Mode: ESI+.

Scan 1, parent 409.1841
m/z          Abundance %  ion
132.081      10           C9H10N+
146.059      14           C9H8NO+
188.071      58           C11H10NO2+
189.074      21
194.018      8            C7H4N3O4+
205.099      100
206.102      7
227.077      7            C8H11N4O4+
297.055      7
369.152      5            C19H21N4O4+ (C3H4 lost)
373.063      5
390.139      7
Composition C22H25N4O4+; not identified further. Likely class: Indoles and derivatives. RT 1.4 min.

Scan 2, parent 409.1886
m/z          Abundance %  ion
141.013      5
141.055      5            C7H9O3+
143.060      10           C9H7N2+
144.079      10           C10H10N+
146.059      12           C9H8NO+
188.070      82           C11H10NO2+
205.100      100          C16H13+
206.101      26
210.048      9
257.981      6
295.993      12
321.996      7
335.248      9
341.247      10
349.997      7
381.026      10
Composition C22H25N4O4+; not identified further. Likely class: Indoles and derivatives. RT 1.4 min.

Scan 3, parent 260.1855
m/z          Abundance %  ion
78.957       9
85.027       29           C4H5O2+
99.079       8            C6H11O+
133.099      7
143.005      4
196.079      7
199.063      6
201.114      7
215.126      9            C11H19O4+ (C2H7N lost)
260.187      100          C13H26NO4+ (precursor)
Composition C13H26NO4+; not identified further. RT 2.6 min.

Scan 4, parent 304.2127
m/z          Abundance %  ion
80.945       2
85.027       17           C4H5O2+
103.044      3
125.095      2            C8H13O+
143.104      2
144.101      5            C7H14NO2+
145.049      6            C6H9O4+
153.089      3
154.944      2
162.098      2
177.089      3
196.943      2
199.900      3
227.128      7            C12H19O4+ (C3H11NO lost)
228.137      4
243.114      2
245.143      8
248.024      1
258.204      2            C14H28NO3+ (CH2O2 lost)
263.040      4
267.154      3
304.212      100          C15H30NO5+ (precursor)
acylcarnitine; CAR 8:0;O; C15H29NO5; [M+H]+. RT 2.6 min.

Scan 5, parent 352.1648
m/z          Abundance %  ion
120.081      96           C8H10N+
121.080      12
146.057      7            C4H8N3O3+
159.091      10           C10H11N2+
175.089      11
188.071      100          C11H10NO2+
189.076      10
205.038      6
205.098      88           C11H13N2O2+
206.064      6
206.103      8
215.135      5
242.118      5
245.114      4
267.075      5
288.987      7
312.908      5
318.107      6
322.983      4
339.005      11
352.163      91           C20H22N3O3+ (precursor)
Formula C20H21N3O3, ion [M+H]+. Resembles H-phe-trp-oh (NC(Cc1ccccc1)C(=O)NC(Cc1c[nH]c2ccccc12)C(=O)O) but not peak for peak; possibly an isomer. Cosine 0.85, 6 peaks. RT 2.7 min.

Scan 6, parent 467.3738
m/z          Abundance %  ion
149.101      11
149.130      10
151.149      14           C11H19+
175.148      13           C13H19+
264.202      13
265.216      10           C17H29O2+
279.234      10           C18H31O2+
305.216      11
317.249      15
387.327      13           C26H43O2+ (C2H8O3 lost)
389.345      53           C26H45O2+ (C2H6O3 lost)
403.357      33           C27H47O2+ (CH2O2 + H2O lost)
404.365      20
413.340      83           C28H45O2+ (3 H2O lost)
415.360      26
431.353      100          C28H47O3+ (2 H2O lost)
432.359      43
433.364      17
447.345      11
449.364      76           C28H49O4+ (H2O lost)
450.366      25
465.240      11
Tentative composition C28H51O5+. RT 5.1 min.

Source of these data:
Source: Homo sapiens
Mass spectrometer: maXis
Study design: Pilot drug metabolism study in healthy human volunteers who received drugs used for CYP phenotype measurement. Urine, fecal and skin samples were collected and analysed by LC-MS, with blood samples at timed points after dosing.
Data set: DrugMetabolism
Keywords: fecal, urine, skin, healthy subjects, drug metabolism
